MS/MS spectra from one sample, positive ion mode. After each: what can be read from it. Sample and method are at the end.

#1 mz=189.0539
65.0390 ... 16 / 66.0430 ... 6 / 75.0229 ... 13 / 79.0534 ... 4 / 89.0381 ... 62 / 90.0397 ... 6 / 114.0454 ... 6 / 115.0533 ... 43 C9H7+ (C2H2O3 lost) / 118.0420 ... 4 / 121.0283 ... 91 C7H5O2+ (C4H4O lost) / 122.0321 ... 7 / 133.0648 ... 14 C9H9O+ (C2O2 lost) / 143.0503 ... 9 / 144.0515 ... 5 / 145.0680 ... 4 / 147.0451 ... 7 / 147.9599 ... 5 / 149.0239 ... 7 / 161.0592 ... 100 C10H9O2+ (CO lost) / 162.0629 ... 16 / 163.0654 ... 5 / 171.0539 ... 7 / 189.0524 ... 63 C11H9O3+ precursor
Result: Tentative: Plumbagin (C11H8O3, [M+H]+), C1(=O)C(C)=CC(=O)c2c(O)cccc21, or a close isomer. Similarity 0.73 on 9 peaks. Observed at 831 s.

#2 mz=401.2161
55.0544 ... 30 C4H7+ / 73.0657 ... 5 / 83.0481 ... 21 C5H7O+ / 101.0596 ... 53 C5H9O2+ / 102.0614 ... 6 / 111.0440 ... 69 C6H7O2+ / 112.0469 ... 6 / 129.0550 ... 81 C6H9O3+ / 130.0601 ... 4 / 147.0645 ... 17 C6H11O4+ / 183.1015 ... 32 C10H15O3+ / 201.1121 ... 100 C10H17O4+ / 202.1173 ... 9 / 255.1593 ... 4 C14H23O4+ (C6H10O4 lost) / 401.2188 ... 18 C20H33O8+ precursor
Result: The ion is C20H33O8+. Likely class: Carboxylic acids and derivatives. Observed at 948 s.

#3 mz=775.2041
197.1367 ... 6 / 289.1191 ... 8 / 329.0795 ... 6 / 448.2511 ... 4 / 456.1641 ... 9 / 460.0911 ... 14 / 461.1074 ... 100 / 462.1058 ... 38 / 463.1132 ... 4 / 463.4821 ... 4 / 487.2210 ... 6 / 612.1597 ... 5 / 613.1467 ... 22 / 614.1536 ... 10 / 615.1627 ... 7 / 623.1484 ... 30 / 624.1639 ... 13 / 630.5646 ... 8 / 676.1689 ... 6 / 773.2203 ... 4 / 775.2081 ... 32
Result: Unassigned. Observed at 893 s.

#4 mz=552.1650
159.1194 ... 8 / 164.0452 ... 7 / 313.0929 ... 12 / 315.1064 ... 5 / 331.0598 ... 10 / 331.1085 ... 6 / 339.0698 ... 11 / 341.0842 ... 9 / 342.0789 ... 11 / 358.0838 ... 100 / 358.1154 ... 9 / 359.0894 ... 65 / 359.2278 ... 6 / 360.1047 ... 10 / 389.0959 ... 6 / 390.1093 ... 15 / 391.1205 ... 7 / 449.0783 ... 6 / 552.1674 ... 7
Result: Unknown. Observed at 846 s.

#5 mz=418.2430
55.0544 ... 23 C4H7+ / 83.0496 ... 6 C5H7O+ / 101.0592 ... 70 C5H9O2+ / 111.0437 ... 54 C6H7O2+ / 129.0543 ... 59 C6H9O3+ / 130.0573 ... 5 / 147.0648 ... 11 C6H11O4+ / 183.1009 ... 21 C10H15O3+ / 184.1041 ... 5 / 201.1123 ... 100 C10H17O4+ / 202.1141 ... 10 / 255.1596 ... 4 C14H23O4+ (C6H13NO4 lost) / 329.1590 ... 13 C16H25O7+ (C4H11NO lost) / 330.1636 ... 5 / 401.2173 ... 57 C20H33O8+ (NH3 lost) / 402.2210 ... 20 / 403.2230 ... 4
Result: The ion is C20H36NO8+. Observed at 948 s.

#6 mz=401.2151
55.0541 ... 39 C4H7+ / 73.0096 ... 13 / 83.0483 ... 27 C5H7O+ / 83.0655 ... 14 / 101.0592 ... 84 C5H9O2+ / 102.0623 ... 13 / 111.0440 ... 65 C6H7O2+ / 112.0461 ... 8 / 123.0789 ... 8 / 129.0544 ... 100 C6H9O3+ / 147.0693 ... 11 / 166.0847 ... 6 / 183.0817 ... 9 / 184.1040 ... 6 / 201.1109 ... 62 C10H17O4+ / 202.1132 ... 6 / 255.1640 ... 20 / 257.0967 ... 7 / 273.1676 ... 5 C14H25O5+ (C6H8O3 lost) / 311.1497 ... 12 C16H23O6+ (C4H10O2 lost) / 329.1563 ... 10 / 344.9019 ... 6 / 383.3398 ... 6 / 401.2138 ... 8 C20H33O8+ precursor
Result: The ion is C20H33O8+. Likely class: Carboxylic acids and derivatives. Observed at 944 s.

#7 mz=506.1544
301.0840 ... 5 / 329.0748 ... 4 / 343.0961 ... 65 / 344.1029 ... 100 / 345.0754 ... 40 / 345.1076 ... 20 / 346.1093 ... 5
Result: No confident match or formula. Observed at 855 s.

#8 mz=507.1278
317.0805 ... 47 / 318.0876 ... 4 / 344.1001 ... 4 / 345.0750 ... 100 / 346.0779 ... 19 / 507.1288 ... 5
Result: No confident match or formula. Observed at 839 s.

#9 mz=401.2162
48.0699 ... 14 / 55.0545 ... 46 C4H7+ / 56.0569 ... 10 / 73.0631 ... 7 / 83.0485 ... 25 C5H7O+ / 83.0824 ... 9 / 95.0847 ... 9 C7H11+ / 101.0593 ... 61 C5H9O2+ / 102.0620 ... 8 / 111.0439 ... 80 C6H7O2+ / 120.0048 ... 6 / 129.0545 ... 100 C6H9O3+ / 147.0667 ... 16 / 149.0969 ... 7 / 153.0912 ... 8 C9H13O2+ / 155.1234 ... 7 / 183.1005 ... 48 C10H15O3+ / 201.1123 ... 100 C10H17O4+ / 202.1162 ... 11 / 210.1198 ... 7 / 249.1477 ... 6 C15H21O3+ (C5H12O5 lost) / 255.1596 ... 14 C14H23O4+ (C6H10O4 lost) / 293.1418 ... 11 / 311.1521 ... 9 / 329.1600 ... 9 C16H25O7+ (C4H8O lost) / 343.0060 ... 6 / 385.2011 ... 6 / 401.2152 ... 38 C20H33O8+ precursor
Result: The ion is C20H33O8+. Likely class: Carboxylic acids and derivatives. Observed at 945 s.

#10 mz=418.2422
55.0544 ... 32 C4H7+ / 83.0495 ... 18 C5H7O+ / 101.0594 ... 60 C5H9O2+ / 111.0434 ... 65 C6H7O2+ / 129.0539 ... 64 C6H9O3+ / 147.0657 ... 16 C6H11O4+ / 183.1019 ... 16 C10H15O3+ / 201.1119 ... 100 C10H17O4+ / 202.1148 ... 7 / 255.1639 ... 5 / 311.1476 ... 5 / 329.1584 ... 19 C16H25O7+ (C4H11NO lost) / 401.2177 ... 77 C20H33O8+ (NH3 lost) / 402.2201 ... 12
Result: The ion is C20H36NO8+. Observed at 948 s.

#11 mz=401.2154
55.0541 ... 48 C4H7+ / 71.0490 ... 6 C4H7O+ / 83.0491 ... 21 C5H7O+ / 84.0524 ... 11 / 101.0597 ... 49 C5H9O2+ / 102.0628 ... 8 / 111.0435 ... 64 C6H7O2+ / 129.0540 ... 52 C6H9O3+ / 130.0581 ... 4 / 147.0645 ... 20 C6H11O4+ / 183.1021 ... 35 C10H15O3+ / 184.1047 ... 11 / 201.1107 ... 100 C10H17O4+ / 202.1105 ... 4 / 219.1213 ... 6 C10H19O5+ (C10H14O3 lost) / 221.0859 ... 7 / 243.0423 ... 6 / 245.0251 ... 7 / 255.1645 ... 4 / 273.1696 ... 6 C14H25O5+ (C6H8O3 lost) / 312.2108 ... 6 / 329.1564 ... 5 / 330.0861 ... 4 / 330.1646 ... 5 / 401.2142 ... 14 C20H33O8+ precursor
Result: The ion is C20H33O8+. Observed at 945 s.

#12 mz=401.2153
55.0546 ... 27 C4H7+ / 56.0635 ... 5 / 83.0482 ... 31 C5H7O+ / 84.0533 ... 5 / 101.0600 ... 28 C5H9O2+ / 102.0614 ... 6 / 111.0442 ... 73 C6H7O2+ / 129.0545 ... 72 C6H9O3+ / 130.0568 ... 8 / 139.9755 ... 5 / 147.0650 ... 20 C6H11O4+ / 167.9644 ... 4 / 183.1012 ... 28 C10H15O3+ / 201.1116 ... 100 C10H17O4+ / 201.1496 ... 4 / 202.1144 ... 14 / 239.0977 ... 8 / 255.1618 ... 8 / 273.1711 ... 5 / 401.2117 ... 4 C20H33O8+ precursor
Result: The ion is C20H33O8+. Likely class: Carboxylic acids and derivatives. Observed at 946 s.

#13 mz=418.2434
55.0539 ... 20 C4H7+ / 83.0491 ... 22 C5H7O+ / 101.0594 ... 60 C5H9O2+ / 111.0434 ... 69 C6H7O2+ / 129.0546 ... 40 C6H9O3+ / 147.0647 ... 14 C6H11O4+ / 183.1022 ... 14 C10H15O3+ / 201.1123 ... 100 C10H17O4+ / 202.1156 ... 10 / 255.1596 ... 5 C14H23O4+ (C6H13NO4 lost) / 311.1477 ... 7 / 329.1613 ... 16 / 401.2171 ... 55 C20H33O8+ (NH3 lost) / 402.2218 ... 13
Result: The ion is C20H36NO8+. Observed at 945 s.

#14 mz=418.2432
87.8718 ... 17 / 92.9347 ... 10 / 101.0597 ... 66 C5H9O2+ / 111.0434 ... 100 C6H7O2+ / 128.9273 ... 8 / 129.0550 ... 68 C6H9O3+ / 147.0658 ... 8 C6H11O4+ / 167.0685 ... 10 / 178.0040 ... 10 / 183.1063 ... 10 / 183.1552 ... 8 / 184.1023 ... 9 / 201.1124 ... 71 C10H17O4+ / 202.1201 ... 7 / 205.0952 ... 5 / 219.1196 ... 5 / 229.1456 ... 16 C15H19NO+• / 229.9481 ... 14 / 230.1408 ... 10 / 255.1620 ... 27 C17H21NO+• / 273.1637 ... 13 / 329.1592 ... 15 C16H25O7+ (C4H11NO lost) / 331.8876 ... 7 / 383.2283 ... 6 / 384.2412 ... 6 / 401.1208 ... 6 / 401.2237 ... 32
Result: The ion is C20H36NO8+. Observed at 942 s.

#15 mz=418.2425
55.0540 ... 44 C4H7+ / 73.0650 ... 6 C4H9O+ / 83.0490 ... 28 C5H7O+ / 101.0595 ... 82 C5H9O2+ / 102.0644 ... 6 / 111.0434 ... 100 C6H7O2+ / 129.0541 ... 73 C6H9O3+ / 130.0580 ... 5 / 147.0654 ... 17 C6H11O4+ / 183.1016 ... 20 C10H15O3+ / 201.1121 ... 90 C10H17O4+ / 202.1134 ... 9 / 255.1582 ... 8 C14H23O4+ (C6H13NO4 lost) / 273.1689 ... 9 C14H25O5+ (C6H11NO3 lost) / 311.1464 ... 11 / 329.1589 ... 22 C16H25O7+ (C4H11NO lost) / 330.1620 ... 8 / 401.2163 ... 94 C20H33O8+ (NH3 lost) / 402.2226 ... 20 / 403.2162 ... 5
Result: The ion is C20H36NO8+. Observed at 948 s.

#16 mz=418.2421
55.0551 ... 28 C4H7+ / 83.0485 ... 20 C5H7O+ / 101.0595 ... 83 C5H9O2+ / 102.0625 ... 10 / 111.0215 ... 4 / 111.0440 ... 72 C6H7O2+ / 112.0479 ... 10 / 129.0539 ... 55 C6H9O3+ / 147.0658 ... 13 C6H11O4+ / 183.0993 ... 19 / 201.1126 ... 100 C10H17O4+ / 202.1143 ... 6 / 255.1602 ... 4 / 329.1595 ... 24 C16H25O7+ (C4H11NO lost) / 330.1655 ... 6 / 401.2167 ... 38 C20H33O8+ (NH3 lost) / 402.2200 ... 13
Result: The ion is C20H36NO8+. Observed at 945 s.

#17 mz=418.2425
55.0539 ... 31 C4H7+ / 73.0622 ... 7 / 83.0499 ... 22 C5H7O+ / 83.0667 ... 5 / 91.0560 ... 7 / 101.0599 ... 62 C5H9O2+ / 111.0443 ... 79 C6H7O2+ / 129.0549 ... 50 C6H9O3+ / 129.0887 ... 6 / 130.0629 ... 5 / 146.9642 ... 4 / 147.0694 ... 9 / 165.0969 ... 7 / 183.1427 ... 5 / 201.1113 ... 100 C10H17O4+ / 201.1587 ... 4 / 202.1182 ... 11 / 219.1307 ... 5 / 229.1671 ... 6 / 255.1578 ... 4 C14H23O4+ (C6H13NO4 lost) / 255.1896 ... 4 / 273.1689 ... 7 C14H25O5+ (C6H11NO3 lost) / 329.1570 ... 27 C16H25O7+ (C4H11NO lost) / 330.1645 ... 5 / 383.2030 ... 9 / 383.2490 ... 5 / 401.2137 ... 48 / 402.2217 ... 25 C20H34O8+•
Result: The ion is C20H36NO8+. Observed at 944 s.

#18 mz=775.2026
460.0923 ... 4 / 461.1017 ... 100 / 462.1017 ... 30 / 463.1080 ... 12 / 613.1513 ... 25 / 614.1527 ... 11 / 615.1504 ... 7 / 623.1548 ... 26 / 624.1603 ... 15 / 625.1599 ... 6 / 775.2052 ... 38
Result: No annotation. Observed at 894 s.

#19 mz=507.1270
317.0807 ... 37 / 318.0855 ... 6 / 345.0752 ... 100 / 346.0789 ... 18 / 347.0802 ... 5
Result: No annotation. Observed at 839 s.

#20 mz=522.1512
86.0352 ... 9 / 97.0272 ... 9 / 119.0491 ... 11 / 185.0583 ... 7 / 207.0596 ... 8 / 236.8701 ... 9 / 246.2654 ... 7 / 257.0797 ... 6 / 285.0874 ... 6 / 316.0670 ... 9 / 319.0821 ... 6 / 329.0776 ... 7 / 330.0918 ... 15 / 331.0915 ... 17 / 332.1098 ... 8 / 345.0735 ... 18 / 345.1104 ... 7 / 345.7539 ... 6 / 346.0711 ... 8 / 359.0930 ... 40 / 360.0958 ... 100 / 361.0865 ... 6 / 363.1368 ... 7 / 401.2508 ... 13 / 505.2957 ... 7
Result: Unassigned. Observed at 892 s.

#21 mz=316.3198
55.0527 ... 3 / 57.0706 ... 9 C4H9+ / 70.0649 ... 20 C4H8N+ / 83.0868 ... 6 / 88.0750 ... 8 C4H10NO+ / 102.0899 ... 4 / 106.0852 ... 5 C4H12NO2+ / 158.1035 ... 3 / 171.0648 ... 6 / 233.8090 ... 3 / 239.0505 ... 4 / 274.8718 ... 4 / 298.3157 ... 6 / 316.3209 ... 100 C19H42NO2+ precursor
Result: C19H42NO2+; most likely C19H41NO2 as [M+H]+. No structure assigned. Observed at 901 s.
Chance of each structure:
- 0.44 2-[2-hydroxyethyl(pentadecyl)amino]ethanol, CCCCCCCCCCCCCCCN(CCO)CCO as [M+H]+
- 0.06 Methyl stearate, CCCCCCCCCCCCCCCCCC(=O)OC as [M+NH4]+
- 0.06 FA 19:0, CCCCCCCCCCCCCCCCCCC(=O)O as [M+NH4]+
- 0.44 not listed

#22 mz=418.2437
55.0540 ... 39 C4H7+ / 56.0571 ... 12 / 83.0490 ... 26 C5H7O+ / 101.0600 ... 48 C5H9O2+ / 103.0633 ... 7 / 111.0431 ... 51 C6H7O2+ / 119.0777 ... 10 / 129.0551 ... 91 C6H9O3+ / 130.0565 ... 5 / 147.0639 ... 5 C6H11O4+ / 155.1014 ... 8 / 173.1217 ... 6 / 183.1007 ... 18 C10H15O3+ / 201.1119 ... 81 C10H17O4+ / 202.1159 ... 13 / 219.1393 ... 6 / 229.1494 ... 8 / 255.1571 ... 7 C14H23O4+ (C6H13NO4 lost) / 311.1456 ... 8 / 314.0759 ... 8 / 329.1657 ... 7 / 383.2066 ... 11 C20H31O7+ (H2O + NH3 lost) / 383.2731 ... 11 / 401.2163 ... 100 C20H33O8+ (NH3 lost) / 402.2194 ... 15 / 402.2543 ... 8 / 403.2302 ... 9 / 403.2699 ... 7
Result: The ion is C20H36NO8+. Observed at 943 s.

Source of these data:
Source: Nepenthes x ventrata
Acquired on: Bruker Daltonics maXis series
Study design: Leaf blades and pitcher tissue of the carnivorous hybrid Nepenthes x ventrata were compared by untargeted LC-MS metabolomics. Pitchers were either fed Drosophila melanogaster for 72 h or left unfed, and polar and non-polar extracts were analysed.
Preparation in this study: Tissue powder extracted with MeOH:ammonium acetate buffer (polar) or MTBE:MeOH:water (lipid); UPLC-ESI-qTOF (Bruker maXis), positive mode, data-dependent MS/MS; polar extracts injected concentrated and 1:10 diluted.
Treatment: fed Drosophila melanogaster
Time: 72 h
Extract: polar (methanol buffer)
Method: concentrated injection, positive mode
Material: leaf blade
Title: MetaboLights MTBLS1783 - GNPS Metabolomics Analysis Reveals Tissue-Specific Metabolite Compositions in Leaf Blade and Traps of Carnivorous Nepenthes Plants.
Keywords: GNPS Metabolomics MetaboLights
MassIVE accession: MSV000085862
